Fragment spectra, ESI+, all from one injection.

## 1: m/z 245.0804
m/z 77.0385;4 95.0491;2 105.0333;100(C7H5O+) 106.0367;4 133.0648;1 167.0336;23(C8H7O4+ (loss of C6H6)) 168.0372;1 213.0550;2 245.0805;21(precursor).
Call: Ion formula C14H13O4+; adduct and structure open. (p = 1.00). Retention 627 s.

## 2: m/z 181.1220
m/z 79.0541;2(C6H7+) 81.0696;2(C6H9+) 89.0594;2 93.0697;2(C7H9+ (loss of C4H8O2)) 95.0853;4(C7H11+ (loss of C4H6O2)) 98.9613;12 107.0855;9(C8H11+ (loss of C3H6O2)) 111.9681;2 116.9715;5 121.1007;6(C9H13+ (loss of C2H4O2)) 123.0804;5(C8H11O+ (loss of C3H6O)) 135.1168;14(C10H15+ (loss of CH2O2)) 139.9879;7 140.9511;2 145.1010;4(C11H13+ (loss of 2 H2O)) 149.0591;3 163.1117;12(C11H15O+ (loss of H2O)) 181.1222;100(precursor).
Call: C11H17O2+; most likely C11H16O2 as [M+H]+. No structure assigned. (p = 0.93). Retention 609 s.
Possible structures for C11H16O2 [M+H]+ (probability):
15% Dihydroactinidiolide, CC1(C)CCCC2(C)OC(=O)C=C12
85% none of these

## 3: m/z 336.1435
m/z 162.0631;3 163.0751;6(C10H11O2+) 164.0785;8 181.0644;8(C13H9O+) 183.0803;4(C13H11O+) 185.0593;7(C12H9O2+) 209.0593;100(C14H9O2+) 210.0628;8 211.0749;94(C14H11O2+) 212.0782;7 213.0542;10 227.0700;11(C14H11O3+) 237.0541;41(C15H9O3+ (loss of C2H13NO3)) 238.0575;4 241.0855;19(C15H13O3+ (loss of C2H9NO3)) 255.0647;13(C15H11O4+ (loss of C2H11NO2)) 269.0802;7(C16H13O4+ (loss of CH9NO2)) 287.0906;11(C16H15O5+ (loss of CH7NO)).
Call: C17H22NO6+; most likely C17H18O6 as [M+NH4]+. No structure assigned. (p = 0.95). Retention 612 s.

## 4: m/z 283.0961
m/z 91.0542;8(C7H7+) 119.0490;5(C8H7O+) 131.0488;5(C9H7O+) 165.0547;2 189.0542;2 195.0808;4(C14H11O+ (loss of C3H4O3)) 205.0645;2(C15H9O+ (loss of C2H6O3)) 223.0752;54(C15H11O2+ (loss of C2H4O2)) 224.0790;6 233.0596;2(C16H9O2+ (loss of CH6O2)) 243.0649;2 251.0700;39(C16H11O3+ (loss of CH4O)) 252.0742;5 253.0494;2(C15H9O4+ (loss of C2H6)) 255.1008;2 267.0648;7(C16H11O4+ (loss of CH4)) 268.0727;17 283.0961;100(precursor).
Call: Ion formula C17H15O4+; adduct and structure open. (p = 1.00). Retention 609 s.

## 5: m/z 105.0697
m/z 77.0384;8(C6H5+ (loss of C2H4)) 79.0541;23(C6H7+ (loss of C2H2)) 80.0573;1 95.0490;7 103.0541;17 105.0698;100(precursor).
Call: Ion formula C8H9+; adduct and structure open. (p = 1.00). Retention 617 s.

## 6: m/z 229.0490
m/z 91.0537;1 141.0694;1(C11H9+ (loss of C2O4)) 151.0385;1 169.0644;3 183.0438;1(C12H7O2+ (loss of CH2O2)) 183.0802;1 197.0593;3 201.0547;1(C12H9O3+ (loss of CO)) 201.0915;1 211.0384;10(C13H7O3+ (loss of H2O)) 211.0747;3 212.0418;1 214.0622;1 229.0491;100(precursor).
Call: Ion formula C13H9O4+; adduct and structure open. (p = 0.92). Retention 598 s.

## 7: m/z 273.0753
m/z 105.0334;47(C7H5O+) 129.0697;14(C10H9+) 147.0439;10(C9H7O2+) 153.0543;7(C8H9O3+) 157.0646;35(C11H9O+) 167.0336;10(C8H7O4+) 185.0595;100(C12H9O2+ (loss of C3H4O3)) 186.0628;7 195.0802;28(C14H11O+ (loss of CH2O4)) 212.0786;11 213.0546;16(C13H9O3+ (loss of C2H4O2)) 223.0750;24 226.0941;11 240.0734;8 245.0808;8(C14H13O4+ (loss of CO)) 254.0889;9 255.0656;7(C15H11O4+ (loss of H2O)) 273.0757;10(precursor).
Call: Ion formula C15H13O5+; adduct and structure open. (p = 1.00). Retention 609 s.
Possible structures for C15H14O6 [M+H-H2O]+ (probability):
29% Plumericin, CC=C1C(=O)OC23C=CC4C(C(=O)OC)=COC(OC12)C43
71% none of these

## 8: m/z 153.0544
m/z 59.0490;1 65.0384;1(C5H5+ (loss of C3H4O3)) 73.0647;11 79.0541;1 85.0284;3(C4H5O2+ (loss of C4H4O)) 89.0596;6 93.0333;1(C6H5O+ (loss of C2H4O2)) 95.0490;1 97.0647;4(C6H9O+ (loss of C2O2)) 111.0438;1(C6H7O2+ (loss of C2H2O)) 115.9636;1 117.0907;2 123.0437;3(C7H7O2+ (loss of CH2O)) 125.0596;19(C7H9O2+ (loss of CO)) 135.1012;4 138.0311;4 139.0389;4(C7H7O3+ (loss of CH2)) 153.0544;100(precursor).
Call: Ion formula C8H9O3+; adduct and structure open. (p = 1.00). Retention 609 s.
Possible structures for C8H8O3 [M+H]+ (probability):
18% Vanillin, COc1cc(C=O)ccc1O
12% 2-(methoxymethyl)cyclohexa-2,5-diene-1,4-dione, COCC1=CC(=O)C=CC1=O
8% 3,4-Methylenedioxyanisole, COc1ccc2c(c1)OCO2
6% 4-Hydroxy-2-methoxybenzaldehyde, COc1cc(O)ccc1C=O
4% COc1cccc2c1OCO2
52% none of these

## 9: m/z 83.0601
m/z 56.0495;15(C3H6N+ (loss of HCN)) 58.9669;3 74.0599;4 83.0602;100(precursor).
Call: C4H7N2+; most likely C4H6N2 as [M+H]+. No structure assigned. Likely class: Azoles. (p = 0.97). Retention 623 s.
Possible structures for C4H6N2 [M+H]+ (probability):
30% Fomepizole, Cc1cn[nH]c1
7% 1-Methylimidazole, Cn1ccnc1
4% 4-methylimidazole, Cc1cnc[nH]1
59% none of these

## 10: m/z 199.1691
m/z 55.0544;26(C4H7+) 57.0699;34(C4H9+) 67.0542;52(C5H7+) 69.0698;92(C5H9+) 74.0962;72 79.0541;39(C6H7+) 81.0698;81(C6H9+) 85.0645;31(C5H9O+) 93.0697;33(C7H9+) 95.0854;100(C7H11+) 97.0646;17(C6H9O+) 107.0853;43(C8H11+ (loss of C4H12O2)) 109.1011;29(C8H13+ (loss of C4H10O2)) 111.1166;19(C8H15+ (loss of C4H8O2)) 121.1008;56(C9H13+ (loss of C3H10O2)) 157.0835;19 163.1481;37(C12H19+ (loss of 2 H2O)) 181.0491;40.
Call: C12H23O2+; most likely C12H22O2 as [M+H]+. No structure assigned. (p = 0.90). Retention 600 s.

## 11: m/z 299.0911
m/z 91.0542;2(C7H7+) 107.0490;2(C7H7O+) 145.0643;1(C10H9O+) 181.0488;2(C9H9O4+) 211.0748;2(C14H11O2+ (loss of C3H4O3)) 239.0696;4(C15H11O3+ (loss of C2H4O2)) 240.0763;1 243.1016;2(C15H15O3+ (loss of C2O2)) 256.0731;5 257.0794;1 267.0646;4(C16H11O4+ (loss of CH4O)) 269.0440;3(C15H9O5+ (loss of C2H6)) 269.0792;1(C16H13O4+ (loss of CH2O)) 271.0968;2(C16H15O4+ (loss of CO)) 283.0599;4(C16H11O5+ (loss of CH4)) 284.0674;16 285.0712;2 299.0910;100(precursor).
Call: Ion formula C17H15O5+; adduct and structure open. (p = 0.90). Retention 616 s.
Possible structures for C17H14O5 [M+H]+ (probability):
6% 4'-Hydroxy-5,7-dimethoxy-4-phenylcoumarin, COc1cc(OC)c2c(-c3ccc(O)cc3)cc(=O)oc2c1
5% 1,3-dimethoxy-6H-[1]benzofuro[3,2-c]chromen-9-ol, COc1cc(OC)c2c(c1)OCc1c-2oc2cc(O)ccc12
5% COc1cc(OC)c2c(c1)OC(=Cc1cccc(O)c1)C2=O
3% COc1cc(OC)c2c(c1)OC(=Cc1ccc(O)cc1)C2=O
81% none of these

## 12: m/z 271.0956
m/z 79.0541;2 107.0490;71(C7H7O+) 131.0490;20(C9H7O+) 147.0437;2 153.0544;33(C8H9O3+) 165.0694;4(C13H9+) 177.0544;11(C10H9O3+ (loss of C6H6O)) 183.0803;12(C13H11O+ (loss of C3H4O3)) 193.0644;3 197.0595;100(C13H9O2+ (loss of C3H6O2)) 198.0628;7 211.0750;28(C14H11O2+ (loss of C2H4O2)) 212.0788;2 221.0595;6(C15H9O2+ (loss of CH6O2)) 239.0699;28(C15H11O3+ (loss of CH4O)) 240.0734;3 243.0650;12(C14H11O4+ (loss of C2H4)) 271.0960;7(precursor).
Call: Ion formula C16H15O4+; adduct and structure open. (p = 1.00). Retention 637 s.

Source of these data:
Listed for the study as a whole: Bacteria, Fungi
Mass spectrometer: Q Exactive Plus
Material: wood shavings extract
Extract: 50% methanol soak
Method: reverse phase LC-MS/MS, Q Exactive Plus
Title: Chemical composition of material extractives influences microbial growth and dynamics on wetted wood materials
